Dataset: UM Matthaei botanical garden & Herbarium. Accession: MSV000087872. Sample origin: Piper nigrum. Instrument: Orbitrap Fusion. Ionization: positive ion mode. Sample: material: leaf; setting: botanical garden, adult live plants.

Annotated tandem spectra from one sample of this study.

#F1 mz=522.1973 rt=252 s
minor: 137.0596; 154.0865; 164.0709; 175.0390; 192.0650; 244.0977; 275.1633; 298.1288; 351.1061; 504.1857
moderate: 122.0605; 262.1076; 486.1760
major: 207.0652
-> Composition C25H32NO11+; not identified further.
Assigned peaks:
  504.1857 = C25H30NO10+ (H2O lost)
  486.1760 = C25H28NO9+ (2 H2O lost)
  298.1288 = C14H20NO6+
  262.1076 = C14H16NO4+
  244.0977 = C14H14NO3+
  207.0652 = C11H11O4+
  192.0650 = C10H10NO3+
  175.0390 = C10H7O3+
  164.0709 = C9H10NO2+
  154.0865 = C8H12NO2+
  137.0596 = C8H9O2+
  122.0605 = C7H8NO+

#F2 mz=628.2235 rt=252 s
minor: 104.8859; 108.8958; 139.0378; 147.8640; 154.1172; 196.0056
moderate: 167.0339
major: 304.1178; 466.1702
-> Composition C28H38NO15+; not identified further.
Assigned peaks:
  466.1702 = C22H28NO10+ (C6H10O5 lost)
  304.1178 = C16H18NO5+
  167.0339 = C8H7O4+

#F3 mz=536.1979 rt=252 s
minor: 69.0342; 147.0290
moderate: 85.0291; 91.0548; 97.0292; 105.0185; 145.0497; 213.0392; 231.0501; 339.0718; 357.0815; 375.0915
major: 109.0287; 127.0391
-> Likely formula C22H30O14 ([M+NH4]+, ion C22H34NO14+). Likely class: Organooxygen compounds.
Chance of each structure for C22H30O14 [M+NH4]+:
  O=C(O)CC(=O)OCC1OC(OCC2OC(OCc3ccccc3)C(O)C(O)C2O)C(O)C(O)C1O (in silico), p=18%
  not listed, p=82%
Assigned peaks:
  375.0915 = C15H19O11+ (C7H15NO3 lost)
  357.0815 = C15H17O10+ (C7H17NO4 lost)
  231.0501 = C9H11O7+
  213.0392 = C9H9O6+
  147.0290 = C5H7O5+
  145.0497 = C6H9O4+
  127.0391 = C6H7O3+
  109.0287 = C6H5O2+
  105.0185 = C3H5O4+
  97.0292 = C5H5O2+
  91.0548 = C7H7+
  85.0291 = C4H5O2+
  69.0342 = C4H5O+

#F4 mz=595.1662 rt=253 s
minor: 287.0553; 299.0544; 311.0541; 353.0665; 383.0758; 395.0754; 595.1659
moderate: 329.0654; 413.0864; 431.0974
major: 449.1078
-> Composition C27H31O15+; not identified further.
Assigned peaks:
  595.1659 = C27H31O15+ (precursor)
  449.1078 = C21H21O11+ (C6H10O4 lost)
  431.0974 = C21H19O10+ (C6H12O5 lost)
  413.0864 = C21H17O9+ (C6H14O6 lost)
  383.0758 = C20H15O8+
  353.0665 = C19H13O7+
  329.0654 = C17H13O7+
  299.0544 = C16H11O6+

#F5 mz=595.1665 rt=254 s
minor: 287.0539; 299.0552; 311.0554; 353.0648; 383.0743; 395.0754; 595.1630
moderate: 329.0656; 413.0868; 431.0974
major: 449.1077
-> Composition C27H31O15+; not identified further.
Assigned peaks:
  595.1630 = C27H31O15+ (precursor)
  449.1077 = C21H21O11+ (C6H10O4 lost)
  431.0974 = C21H19O10+ (C6H12O5 lost)
  413.0868 = C21H17O9+ (C6H14O6 lost)
  353.0648 = C19H13O7+
  329.0656 = C17H13O7+
  299.0552 = C16H11O6+

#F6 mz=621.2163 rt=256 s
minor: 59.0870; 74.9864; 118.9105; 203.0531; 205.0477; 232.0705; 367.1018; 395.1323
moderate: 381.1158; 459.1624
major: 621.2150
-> Likely formula C28H38O14 ([M+Na]+, ion C28H38NaO14+). Likely class: Lignan glycosides.
Chance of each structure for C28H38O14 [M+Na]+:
  COc1cc(C=CCO)cc(OC)c1OC(CO)C(O)c1cc(OC)c(OC2OC(CO)C(O)C(O)C2O)c(OC)c1, p=44%
  COc1cc(C(O)C(COC2OC(CO)C(O)C(O)C2O)Oc2c(OC)cc(CC=CO)cc2OC)cc(OC)c1O, p=4%
  COc1cc(OC(CO)C(O)c2cc(OC)c(OC3OC(CO)C(O)C(O)C3O)c(OC)c2)c(OC)cc1C=CCO, p=4%
  not listed, p=48%
Assigned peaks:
  621.2150 = C28H38NaO14+ (precursor)
  459.1624 = C22H28NaO9+ (C6H10O5 lost)
  381.1158 = C16H22NaO9+
  232.0705 = C11H13NaO4+•
  205.0477 = C9H10NaO4+
  203.0531 = C6H12NaO6+

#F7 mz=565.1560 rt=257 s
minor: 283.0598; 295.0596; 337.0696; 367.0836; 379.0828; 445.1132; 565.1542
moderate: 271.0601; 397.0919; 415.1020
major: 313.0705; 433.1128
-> Likely formula C26H28O14 ([M+H]+, ion C26H29O14+).
Chance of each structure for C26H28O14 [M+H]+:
  O=c1cc(-c2ccc(O)cc2)oc2c(C3OC(CO)C(O)C(O)C3OC3OCC(O)C(O)C3O)c(O)cc(O)c12, p=34%
  Isovitexin 2''-O-arabinoside, O=c1cc(-c2ccc(O)cc2)oc2cc(O)c(C3OC(CO)C(O)C(O)C3OC3OCC(O)C(O)C3O)c(O)c12, p=13%
  not listed, p=53%
Assigned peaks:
  565.1542 = C26H29O14+ (precursor)
  433.1128 = C21H21O10+ (C5H8O4 lost)
  415.1020 = C21H19O9+ (C5H10O5 lost)
  397.0919 = C21H17O8+ (C5H12O6 lost)
  367.0836 = C20H15O7+ (C6H14O7 lost)
  337.0696 = C19H13O6+
  313.0705 = C17H13O6+
  295.0596 = C17H11O5+
  283.0598 = C16H11O5+
  271.0601 = C15H11O5+

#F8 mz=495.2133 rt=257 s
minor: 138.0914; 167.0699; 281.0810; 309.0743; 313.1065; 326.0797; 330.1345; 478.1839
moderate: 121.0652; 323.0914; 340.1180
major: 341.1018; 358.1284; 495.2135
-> Likely formula C27H30N2O7 ([M+H]+, ion C27H31N2O7+).
Assigned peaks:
  495.2135 = C27H31N2O7+ (precursor)
  358.1284 = C19H20NO6+ (C8H11NO lost)
  341.1018 = C19H17O6+ (C8H14N2O lost)
  340.1180 = C19H18NO5+ (C8H13NO2 lost)
  330.1345 = C18H20NO5+ (C9H11NO2 lost)
  323.0914 = C19H15O5+ (C8H16N2O2 lost)
  313.1065 = C18H17O5+ (C9H14N2O2 lost)
  281.0810 = C17H13O4+
  167.0699 = C9H11O3+
  138.0914 = C8H12NO+
  121.0652 = C8H9O+

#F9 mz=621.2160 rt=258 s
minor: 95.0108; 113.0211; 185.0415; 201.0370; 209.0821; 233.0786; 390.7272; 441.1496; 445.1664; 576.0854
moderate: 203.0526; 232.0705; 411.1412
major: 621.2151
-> Likely formula C28H38O14 ([M+Na]+, ion C28H38NaO14+).
Chance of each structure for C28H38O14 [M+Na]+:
  COc1cc(C(OC2OC(CO)C(O)C(O)C2O)C(CO)Oc2c(OC)cc(C=CCO)cc2OC)cc(OC)c1O, p=49%
  COc1cc(C(O)C(COC2OC(CO)C(O)C(O)C2O)Oc2c(OC)cc(CC=CO)cc2OC)cc(OC)c1O, p=10%
  COc1cc(C(O)C(COC2C(O)OC(CO)C(O)C2O)Oc2c(OC)cc(C=CCO)cc2OC)cc(OC)c1O, p=4%
  not listed, p=37%
Assigned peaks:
  621.2151 = C28H38NaO14+ (precursor)
  411.1412 = C21H24NaO7+
  233.0786 = C11H14NaO4+
  232.0705 = C11H13NaO4+•
  203.0526 = C6H12NaO6+
  201.0370 = C6H10NaO6+
  185.0415 = C6H10NaO5+
  113.0211 = C3H6NaO3+
  95.0108 = C3H4NaO2+

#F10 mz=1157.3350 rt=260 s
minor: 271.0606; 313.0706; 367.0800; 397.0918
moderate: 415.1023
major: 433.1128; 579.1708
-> Composition C54H61O28+; not identified further. Likely class: Flavonoids.
Assigned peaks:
  433.1128 = C21H21O10+
  415.1023 = C21H19O9+
  397.0918 = C21H17O8+
  313.0706 = C17H13O6+

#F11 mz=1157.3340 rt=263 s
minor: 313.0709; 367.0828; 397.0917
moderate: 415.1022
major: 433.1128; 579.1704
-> Composition C54H61O28+; not identified further. Likely class: Flavonoids.
Assigned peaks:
  433.1128 = C21H21O10+
  415.1022 = C21H19O9+
  397.0917 = C21H17O8+
  313.0709 = C17H13O6+

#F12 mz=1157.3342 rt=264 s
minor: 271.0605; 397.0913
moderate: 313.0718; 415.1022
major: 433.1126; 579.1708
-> Composition C54H61O28+; not identified further. Likely class: Flavonoids.
Assigned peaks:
  433.1126 = C21H21O10+
  415.1022 = C21H19O9+
  397.0913 = C21H17O8+
  313.0718 = C17H13O6+

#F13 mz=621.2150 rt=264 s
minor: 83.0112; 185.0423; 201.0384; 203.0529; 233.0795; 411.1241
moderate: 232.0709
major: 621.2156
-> Likely formula C28H38O14 ([M+Na]+, ion C28H38NaO14+).
Chance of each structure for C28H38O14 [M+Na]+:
  COc1cc(C(OC2OC(CO)C(O)C(O)C2O)C(CO)Oc2c(OC)cc(C=CCO)cc2OC)cc(OC)c1O, p=49%
  COc1cc(C(O)C(COC2OC(CO)C(O)C(O)C2O)Oc2c(OC)cc(CC=CO)cc2OC)cc(OC)c1O, p=10%
  COc1cc(C(O)C(COC2C(O)OC(CO)C(O)C2O)Oc2c(OC)cc(C=CCO)cc2OC)cc(OC)c1O, p=4%
  not listed, p=37%
Assigned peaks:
  621.2156 = C28H38NaO14+ (precursor)
  233.0795 = C11H14NaO4+
  232.0709 = C11H13NaO4+•
  203.0529 = C6H12NaO6+
  185.0423 = C6H10NaO5+
  83.0112 = C2H4NaO2+

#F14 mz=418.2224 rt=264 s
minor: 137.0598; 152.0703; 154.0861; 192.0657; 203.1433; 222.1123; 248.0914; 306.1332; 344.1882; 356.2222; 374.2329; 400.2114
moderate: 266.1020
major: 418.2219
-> Composition C23H32NO6+; not identified further.
Assigned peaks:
  418.2219 = C23H32NO6+ (precursor)
  400.2114 = C23H30NO5+ (H2O lost)
  374.2329 = C22H32NO4+ (CO2 lost)
  356.2222 = C22H30NO3+ (CH2O3 lost)
  306.1332 = C16H20NO5+ (C7H12O lost)
  266.1020 = C13H16NO5+ (C10H16O lost)
  248.0914 = C13H14NO4+ (C10H18O2 lost)
  222.1123 = C12H16NO3+ (C11H16O3 lost)
  203.1433 = C14H19O+
  192.0657 = C10H10NO3+
  154.0861 = C8H12NO2+
  152.0703 = C8H10NO2+
  137.0598 = C8H9O2+

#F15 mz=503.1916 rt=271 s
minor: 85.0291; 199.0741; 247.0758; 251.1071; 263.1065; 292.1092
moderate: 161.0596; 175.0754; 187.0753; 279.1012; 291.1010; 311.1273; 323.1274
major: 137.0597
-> Composition C26H31O10+; not identified further.
Assigned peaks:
  323.1274 = C20H19O4+ (C6H12O6 lost)
  311.1273 = C19H19O4+ (C7H12O6 lost)
  291.1010 = C19H15O3+
  279.1012 = C18H15O3+
  251.1071 = C17H15O2+
  187.0753 = C12H11O2+
  175.0754 = C11H11O2+
  161.0596 = C10H9O2+
  137.0597 = C8H9O2+
  85.0291 = C4H5O2+

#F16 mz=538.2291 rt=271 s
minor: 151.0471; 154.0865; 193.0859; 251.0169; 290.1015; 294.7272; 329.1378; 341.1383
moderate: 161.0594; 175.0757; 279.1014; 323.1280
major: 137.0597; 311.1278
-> [M+NH4]+ of C26H32O11. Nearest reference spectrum Dehydrodiconiferyl alcohol 4-O-beta-D-glucopyranoside, COc1cc(C2Oc3c(OC)cc(C=CCO)cc3C2CO)ccc1OC1OC(CO)C(O)C(O)C1O; the fit is partial, so an isomer is as likely. Class: Phenylpropanoids and polyketides > 2-arylbenzofuran flavonoids.
Assigned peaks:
  341.1383 = C20H21O5+ (C6H15NO6 lost)
  329.1378 = C19H21O5+
  311.1278 = C19H19O4+
  279.1014 = C18H15O3+
  193.0859 = C11H13O3+
  175.0757 = C11H11O2+
  161.0594 = C10H9O2+
  137.0597 = C8H9O2+

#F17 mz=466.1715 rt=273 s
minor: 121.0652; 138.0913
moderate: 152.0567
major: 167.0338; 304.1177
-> Likely formula C22H27NO10 ([M+H]+, ion C22H28NO10+).
Chance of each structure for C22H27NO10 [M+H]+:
  COc1cc(C(=O)NCCc2ccc(O)cc2)cc(O)c1OC1OC(CO)C(O)C(O)C1O (in silico), p=6%
  COc1cc(C(=O)NCCc2ccc(O)cc2)cc(OC2OC(CO)C(O)C(O)C2O)c1O (in silico), p=6%
  not listed, p=88%
Assigned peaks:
  304.1177 = C16H18NO5+ (C6H10O5 lost)
  167.0338 = C8H7O4+
  138.0913 = C8H12NO+

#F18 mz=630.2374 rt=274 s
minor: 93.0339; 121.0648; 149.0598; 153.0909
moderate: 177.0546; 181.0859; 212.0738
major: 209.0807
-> Likely formula C28H36O15 ([M+NH4]+, ion C28H40NO15+).
Assigned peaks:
  209.0807 = C11H13O4+
  181.0859 = C10H13O3+
  177.0546 = C10H9O3+
  153.0909 = C9H13O2+
  149.0598 = C9H9O2+
  93.0339 = C6H5O+

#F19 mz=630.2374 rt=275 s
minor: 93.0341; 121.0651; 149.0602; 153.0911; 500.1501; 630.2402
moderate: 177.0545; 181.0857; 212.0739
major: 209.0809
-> Likely formula C28H36O15 ([M+NH4]+, ion C28H40NO15+).
Assigned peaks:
  630.2402 = C28H40NO15+ (precursor)
  209.0809 = C11H13O4+
  181.0857 = C10H13O3+
  177.0545 = C10H9O3+
  153.0911 = C9H13O2+
  149.0602 = C9H9O2+

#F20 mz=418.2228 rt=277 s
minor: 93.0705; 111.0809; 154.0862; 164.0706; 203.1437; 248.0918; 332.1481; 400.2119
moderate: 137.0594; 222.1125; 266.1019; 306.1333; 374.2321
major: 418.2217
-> Composition C23H32NO6+; not identified further.
Assigned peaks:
  418.2217 = C23H32NO6+ (precursor)
  400.2119 = C23H30NO5+ (H2O lost)
  374.2321 = C22H32NO4+ (CO2 lost)
  332.1481 = C18H22NO5+ (C5H10O lost)
  306.1333 = C16H20NO5+ (C7H12O lost)
  266.1019 = C13H16NO5+ (C10H16O lost)
  248.0918 = C13H14NO4+ (C10H18O2 lost)
  222.1125 = C12H16NO3+ (C11H16O3 lost)
  203.1437 = C14H19O+
  164.0706 = C9H10NO2+
  154.0862 = C8H12NO2+
  137.0594 = C8H9O2+
  111.0809 = C7H11O+
  93.0705 = C7H9+

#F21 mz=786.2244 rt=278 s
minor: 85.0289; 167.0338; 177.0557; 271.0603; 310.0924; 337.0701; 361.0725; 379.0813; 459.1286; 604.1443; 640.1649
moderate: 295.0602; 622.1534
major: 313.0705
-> Composition C37H40NO18+; not identified further. Likely class: Flavonoids.
Assigned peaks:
  604.1443 = C31H26NO12+ (C6H14O6 lost)
  459.1286 = C23H23O10+
  379.0813 = C21H15O7+
  337.0701 = C19H13O6+
  313.0705 = C17H13O6+
  310.0924 = C14H16NO7+
  295.0602 = C17H11O5+
  271.0603 = C15H11O5+
  177.0557 = C10H9O3+
  85.0289 = C4H5O2+

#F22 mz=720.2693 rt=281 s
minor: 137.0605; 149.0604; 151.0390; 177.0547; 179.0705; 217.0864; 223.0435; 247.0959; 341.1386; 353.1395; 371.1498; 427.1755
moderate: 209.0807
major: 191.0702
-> Composition C29H47NNaO18+; not identified further. Another ion of the same compound would help confirm this.
Assigned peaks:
  371.1498 = C21H23O6+
  353.1395 = C21H21O5+
  341.1386 = C20H21O5+
  247.0959 = C14H15O4+
  223.0435 = C5H12NaO8+
  209.0807 = C11H13O4+
  191.0702 = C11H11O3+
  151.0390 = C8H7O3+
  149.0604 = C9H9O2+
  137.0605 = C8H9O2+

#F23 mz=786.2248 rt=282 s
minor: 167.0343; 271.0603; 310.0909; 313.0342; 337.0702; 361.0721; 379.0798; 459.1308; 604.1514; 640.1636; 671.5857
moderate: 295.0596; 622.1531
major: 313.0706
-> Composition C37H40NO18+; not identified further. Likely class: Flavonoids.
Assigned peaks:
  622.1531 = C28H30O16+•
  459.1308 = C23H23O10+
  361.0721 = C21H13O6+
  337.0702 = C19H13O6+
  313.0706 = C17H13O6+
  313.0342 = C16H9O7+
  295.0596 = C17H11O5+
  271.0603 = C15H11O5+

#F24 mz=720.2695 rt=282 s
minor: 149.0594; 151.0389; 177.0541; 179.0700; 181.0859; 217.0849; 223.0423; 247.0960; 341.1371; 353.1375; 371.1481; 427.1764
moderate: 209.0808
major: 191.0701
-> Composition C29H47NNaO18+; not identified further. Another ion of the same compound would help confirm this.
Assigned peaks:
  247.0960 = C14H15O4+
  223.0423 = C5H12NaO8+
  217.0849 = C11H14NaO3+
  209.0808 = C11H13O4+
  191.0701 = C11H11O3+
  181.0859 = C10H13O3+
  177.0541 = C10H9O3+
  151.0389 = C8H7O3+

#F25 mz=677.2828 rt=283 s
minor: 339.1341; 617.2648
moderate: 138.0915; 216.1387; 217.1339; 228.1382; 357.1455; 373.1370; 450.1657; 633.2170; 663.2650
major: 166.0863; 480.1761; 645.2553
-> Likely formula C35H40N4O10 ([M+H]+, ion C35H41N4O10+). Likely class: Tetrapyrroles and derivatives.
Assigned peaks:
  663.2650 = C34H39N4O10+ (CH2 lost)
  645.2553 = C34H37N4O9+ (CH4O lost)
  633.2170 = C32H33N4O10+ (C3H8 lost)
  617.2648 = C33H37N4O8+ (C2H4O2 lost)
  480.1761 = C25H26N3O7+ (C10H15NO3 lost)
  450.1657 = C24H24N3O6+
  373.1370 = C14H21N4O8+
  357.1455 = C19H21N2O5+
  339.1341 = C19H19N2O4+
  228.1382 = C15H18NO+
  217.1339 = C13H17N2O+
  216.1387 = C14H18NO+
  166.0863 = C9H12NO2+
  138.0915 = C8H12NO+

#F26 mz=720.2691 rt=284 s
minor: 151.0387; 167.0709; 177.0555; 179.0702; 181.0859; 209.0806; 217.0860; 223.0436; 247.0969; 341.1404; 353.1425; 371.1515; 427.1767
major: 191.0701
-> Composition C29H47NNaO18+; not identified further. Another ion of the same compound would help confirm this.
Assigned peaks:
  341.1404 = C20H21O5+
  247.0969 = C14H15O4+
  223.0436 = C5H12NaO8+
  217.0860 = C13H13O3+
  209.0806 = C11H13O4+
  191.0701 = C11H11O3+
  181.0859 = C10H13O3+
  177.0555 = C10H9O3+
  167.0709 = C9H11O3+
  151.0387 = C8H7O3+

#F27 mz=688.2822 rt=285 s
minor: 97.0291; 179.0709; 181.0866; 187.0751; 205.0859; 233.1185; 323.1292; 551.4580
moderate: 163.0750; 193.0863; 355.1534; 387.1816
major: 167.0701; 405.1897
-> Likely formula C31H42O16 ([M+NH4]+, ion C31H46NO16+). Likely class: Lignan glycosides.
Assigned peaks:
  405.1897 = C22H29O7+
  387.1816 = C22H27O6+
  355.1534 = C21H23O5+
  323.1292 = C20H19O4+
  233.1185 = C14H17O3+
  205.0859 = C12H13O3+
  193.0863 = C11H13O3+
  187.0751 = C12H11O2+
  181.0866 = C10H13O3+
  179.0709 = C10H11O3+
  167.0701 = C9H11O3+
  163.0750 = C10H11O2+
  97.0291 = C5H5O2+

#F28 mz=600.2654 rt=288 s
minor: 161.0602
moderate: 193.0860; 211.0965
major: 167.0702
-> Likely formula C28H38O13 ([M+NH4]+, ion C28H42NO13+).
Chance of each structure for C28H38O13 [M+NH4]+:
  COc1cc(C=CCO)cc(OC)c1OC(CO)Cc1cc(OC)c(OC2OC(CO)C(O)C(O)C2O)c(OC)c1 (in silico), p=7%
  COc1cc(CC(COC2OC(CO)C(O)C(O)C2O)Oc2c(OC)cc(C=CCO)cc2OC)cc(OC)c1O (in silico), p=4%
  not listed, p=89%
Assigned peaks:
  211.0965 = C11H15O4+
  193.0860 = C11H13O3+
  167.0702 = C9H11O3+
  161.0602 = C10H9O2+

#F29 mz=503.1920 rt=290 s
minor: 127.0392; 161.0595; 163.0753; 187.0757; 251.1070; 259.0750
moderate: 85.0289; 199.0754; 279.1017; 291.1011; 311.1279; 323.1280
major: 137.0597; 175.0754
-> Composition C26H31O10+; not identified further.
Assigned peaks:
  323.1280 = C20H19O4+ (C6H12O6 lost)
  311.1279 = C19H19O4+ (C7H12O6 lost)
  291.1011 = C19H15O3+
  279.1017 = C18H15O3+
  259.0750 = C18H11O2+
  251.1070 = C17H15O2+
  199.0754 = C13H11O2+
  187.0757 = C12H11O2+
  175.0754 = C11H11O2+
  163.0753 = C10H11O2+
  161.0595 = C10H9O2+
  137.0597 = C8H9O2+
  127.0392 = C6H7O3+
  85.0289 = C4H5O2+

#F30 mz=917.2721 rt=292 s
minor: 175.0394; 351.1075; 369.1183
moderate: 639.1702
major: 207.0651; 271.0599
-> Composition C43H49O22+; not identified further.
Assigned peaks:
  639.1702 = C32H31O14+
  369.1183 = C17H21O9+
  351.1075 = C17H19O8+
  271.0599 = C15H11O5+
  207.0651 = C11H11O4+
  175.0394 = C10H7O3+
